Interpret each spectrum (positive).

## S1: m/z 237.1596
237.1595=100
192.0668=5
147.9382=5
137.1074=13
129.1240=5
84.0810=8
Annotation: Composition C13H21N2O2+; not identified further. (p = 0.96). RT = 97 s.
Peaks:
  237.1595 C13H21N2O2+ (precursor)
  137.1074 C8H13N2+
  84.0810 C5H10N+

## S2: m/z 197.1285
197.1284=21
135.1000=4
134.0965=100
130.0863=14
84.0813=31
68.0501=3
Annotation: Composition C10H17N2O2+; not identified further. Likely class: Carboxylic acids and derivatives. (p = 1.00). RT = 79 s.
Peaks:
  197.1284 C10H17N2O2+ (precursor)
  134.0965 C9H12N+
  130.0863 C6H12NO2+
  84.0813 C5H10N+

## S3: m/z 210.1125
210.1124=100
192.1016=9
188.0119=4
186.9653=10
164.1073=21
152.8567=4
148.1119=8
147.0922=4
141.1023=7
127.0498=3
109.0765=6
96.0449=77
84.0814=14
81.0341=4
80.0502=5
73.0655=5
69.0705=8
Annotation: Composition C11H16NO3+; not identified further. (p = 0.99). RT = 70 s.
Peaks:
  210.1124 C11H16NO3+ (precursor)
  192.1016 C11H14NO2+
  164.1073 C10H14NO+
  148.1119 C10H14N+
  96.0449 C5H6NO+
  84.0814 C5H10N+
  81.0341 C5H5O+
  80.0502 C5H6N+
  73.0655 C4H9O+
  69.0705 C5H9+

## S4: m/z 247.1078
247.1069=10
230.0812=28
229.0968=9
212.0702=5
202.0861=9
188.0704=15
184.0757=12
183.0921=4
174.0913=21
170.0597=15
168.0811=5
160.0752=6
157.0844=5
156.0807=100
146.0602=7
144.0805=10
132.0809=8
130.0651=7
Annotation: C13H15N2O3+; most likely C13H14N2O3 as [M+H]+. No structure assigned. (p = 0.95). RT = 80 s.
Peaks:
  247.1069 C13H15N2O3+ (precursor)
  230.0812 C13H12NO3+
  229.0968 C13H13N2O2+
  212.0702 C13H10NO2+
  202.0861 C12H12NO2+
  188.0704 C11H10NO2+
  184.0757 C12H10NO+
  174.0913 C11H12NO+
  170.0597 C11H8NO+
  168.0811 C12H10N+
  160.0752 C10H10NO+
  156.0807 C11H10N+
  146.0602 C9H8NO+
  144.0805 C10H10N+
  132.0809 C9H10N+
  130.0651 C9H8N+
Structure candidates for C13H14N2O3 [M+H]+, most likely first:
  43% O=C(O)C1Cc2c([nH]c3ccccc23)C(CO)N1
  4% 2-amino-5-(1H-indol-3-yl)-4-oxopentanoic acid, NC(CC(=O)Cc1c[nH]c2ccccc12)C(=O)O
  53% not listed

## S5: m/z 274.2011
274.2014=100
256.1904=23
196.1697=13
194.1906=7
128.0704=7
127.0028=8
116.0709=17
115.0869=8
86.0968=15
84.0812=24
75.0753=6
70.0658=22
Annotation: Composition C14H28NO4+; not identified further. (p = 0.97). RT = 60 s.
Peaks:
  274.2014 C14H28NO4+ (precursor)
  256.1904 C14H26NO3+
  196.1697 C12H22NO+
  194.1906 C13H24N+
  128.0704 C6H10NO2+
  116.0709 C5H10NO2+
  86.0968 C5H12N+
  84.0812 C5H10N+
  70.0658 C4H8N+
Structure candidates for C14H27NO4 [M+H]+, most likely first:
  12% 2-(nonylamino)pentanedioic acid, CCCCCCCCCNC(CCC(=O)O)C(=O)O
  4% CC1NC(CCCCCC(O)CC(=O)O)CCC1O (in silico)
  84% not listed

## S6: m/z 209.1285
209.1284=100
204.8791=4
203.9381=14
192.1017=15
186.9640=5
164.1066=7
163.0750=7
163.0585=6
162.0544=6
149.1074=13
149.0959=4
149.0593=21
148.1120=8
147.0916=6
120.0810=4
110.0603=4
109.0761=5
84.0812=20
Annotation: Composition C11H17N2O2+; not identified further. (p = 0.94). RT = 60 s.
Peaks:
  209.1284 C11H17N2O2+ (precursor)
  192.1017 C11H14NO2+
  164.1066 C10H14NO+
  163.0750 C10H11O2+
  149.1074 C9H13N2+
  149.0959 C10H13O+
  149.0593 C9H9O2+
  148.1120 C10H14N+
  147.0916 C9H11N2+
  120.0810 C8H10N+
  110.0603 C6H8NO+
  109.0761 C6H9N2+
  84.0812 C5H10N+

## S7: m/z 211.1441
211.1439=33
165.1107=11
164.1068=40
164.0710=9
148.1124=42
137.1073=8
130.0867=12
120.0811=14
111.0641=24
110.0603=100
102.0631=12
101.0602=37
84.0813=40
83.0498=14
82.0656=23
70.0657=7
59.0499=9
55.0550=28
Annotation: Composition C11H19N2O2+; not identified further. (p = 0.99). RT = 98 s.
Peaks:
  211.1439 C11H19N2O2+ (precursor)
  164.1068 C10H14NO+
  148.1124 C10H14N+
  137.1073 C8H13N2+
  130.0867 C6H12NO2+
  120.0811 C8H10N+
  110.0603 C6H8NO+
  101.0602 C5H9O2+
  84.0813 C5H10N+
  83.0498 C5H7O+
  82.0656 C5H8N+
  70.0657 C4H8N+
  59.0499 C3H7O+
  55.0550 C4H7+

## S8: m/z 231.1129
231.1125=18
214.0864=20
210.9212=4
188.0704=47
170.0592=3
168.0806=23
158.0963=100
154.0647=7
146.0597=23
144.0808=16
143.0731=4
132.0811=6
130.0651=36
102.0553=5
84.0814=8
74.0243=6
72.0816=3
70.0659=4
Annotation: [M+H]+, C13H14N2O2, CC1NC(C(=O)O)Cc2c1[nH]c1ccccc21, Tetrahydroharman-3-carboxylic acid [level 2]. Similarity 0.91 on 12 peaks. RT = 106 s.
Peaks:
  231.1125 C13H15N2O2+ (precursor)
  214.0864 C13H12NO2+
  188.0704 C11H10NO2+
  168.0806 C12H10N+
  158.0963 C11H12N+
  154.0647 C11H8N+
  146.0597 C9H8NO+
  144.0808 C10H10N+
  132.0811 C9H10N+
  130.0651 C9H8N+ indolylmethyl (quinolinium)
  102.0553 C4H8NO2+
  74.0243 C2H4NO2+

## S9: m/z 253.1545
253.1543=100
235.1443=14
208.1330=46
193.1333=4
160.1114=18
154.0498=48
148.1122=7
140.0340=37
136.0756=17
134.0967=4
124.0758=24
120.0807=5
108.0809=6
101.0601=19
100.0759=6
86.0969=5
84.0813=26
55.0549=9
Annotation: Best ion formula, uncertain: C13H21N2O3+. (p = 0.57). RT = 61 s.
Peaks:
  253.1543 C13H21N2O3+ (precursor)
  235.1443 C13H19N2O2+
  208.1330 C12H18NO2+
  193.1333 C11H17N2O+
  160.1114 C11H14N+
  154.0498 C7H8NO3+
  148.1122 C10H14N+
  140.0340 C6H6NO3+
  136.0756 C8H10NO+
  134.0967 C9H12N+
  124.0758 C7H10NO+
  120.0807 C8H10N+
  108.0809 C7H10N+
  101.0601 C5H9O2+
  100.0759 C5H10NO+
  86.0969 C5H12N+
  84.0813 C5H10N+
  55.0549 C4H7+

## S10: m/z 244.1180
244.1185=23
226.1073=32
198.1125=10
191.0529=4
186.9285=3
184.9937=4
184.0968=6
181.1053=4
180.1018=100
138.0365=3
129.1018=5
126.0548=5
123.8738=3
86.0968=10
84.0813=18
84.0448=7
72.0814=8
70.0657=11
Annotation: C11H18NO5+; most likely C11H17NO5 as [M+H]+. No structure assigned. (p = 0.76). RT = 68 s.
Peaks:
  244.1185 C11H18NO5+ (precursor)
  226.1073 C11H16NO4+
  198.1125 C10H16NO3+
  184.0968 C9H14NO3+
  180.1018 C10H14NO2+
  126.0548 C6H8NO2+
  86.0968 C5H12N+
  84.0813 C5H10N+
  84.0448 C4H6NO+
  72.0814 C4H10N+
  70.0657 C4H8N+

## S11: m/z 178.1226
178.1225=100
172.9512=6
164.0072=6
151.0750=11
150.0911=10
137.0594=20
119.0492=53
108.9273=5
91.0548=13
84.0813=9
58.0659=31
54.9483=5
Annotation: C11H16NO+; most likely C11H15NO as [M+H]+. No structure assigned. (p = 0.94). RT = 110 s.
Peaks:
  178.1225 C11H16NO+ (precursor)
  150.0911 C9H12NO+
  119.0492 C8H7O+
  91.0548 C7H7+
  84.0813 C5H10N+
  58.0659 C3H8N+

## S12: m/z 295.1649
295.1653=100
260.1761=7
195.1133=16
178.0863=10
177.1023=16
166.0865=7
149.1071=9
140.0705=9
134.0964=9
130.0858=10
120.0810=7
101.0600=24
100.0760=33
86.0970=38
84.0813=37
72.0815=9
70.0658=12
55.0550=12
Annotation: C15H23N2O4+; most likely C15H22N2O4 as [M+H]+. No structure assigned. Likely class: Carboxylic acids and derivatives. (p = 0.89). RT = 64 s.
Peaks:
  295.1653 C15H23N2O4+ (precursor)
  195.1133 C10H15N2O2+
  178.0863 C10H12NO2+
  177.1023 C10H13N2O+
  166.0865 C9H12NO2+
  149.1071 C9H13N2+
  140.0705 C7H10NO2+
  134.0964 C9H12N+
  130.0858 C6H12NO2+
  120.0810 C8H10N+
  101.0600 C5H9O2+
  100.0760 C5H10NO+
  86.0970 C5H12N+
  84.0813 C5H10N+
  72.0815 C4H10N+
  70.0658 C4H8N+
  55.0550 C4H7+
Structure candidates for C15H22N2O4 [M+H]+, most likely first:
  6% 2-(6-aminohexanoylamino)-3-(4-hydroxyphenyl)propanoic acid, NCCCCCC(=O)NC(Cc1ccc(O)cc1)C(=O)O
  4% H-Leu-Tyr-OH, CC(C)CC(N)C(=O)NC(Cc1ccc(O)cc1)C(=O)O
  90% not listed

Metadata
Source: Rattus norvegicus
MS platform: Q Exactive
Method: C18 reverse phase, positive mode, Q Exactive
Strain: Sprague Dawley
Material: feces
Treatment: prebiotic diet (GOS and polydextrose)
Latitude and longitude as deposited: 42.06 N, 87.67 W
Extract: methanol-water methanol-water (1:1)
Time: time point 1
Data set: ONR Primary - Stool and Plasma
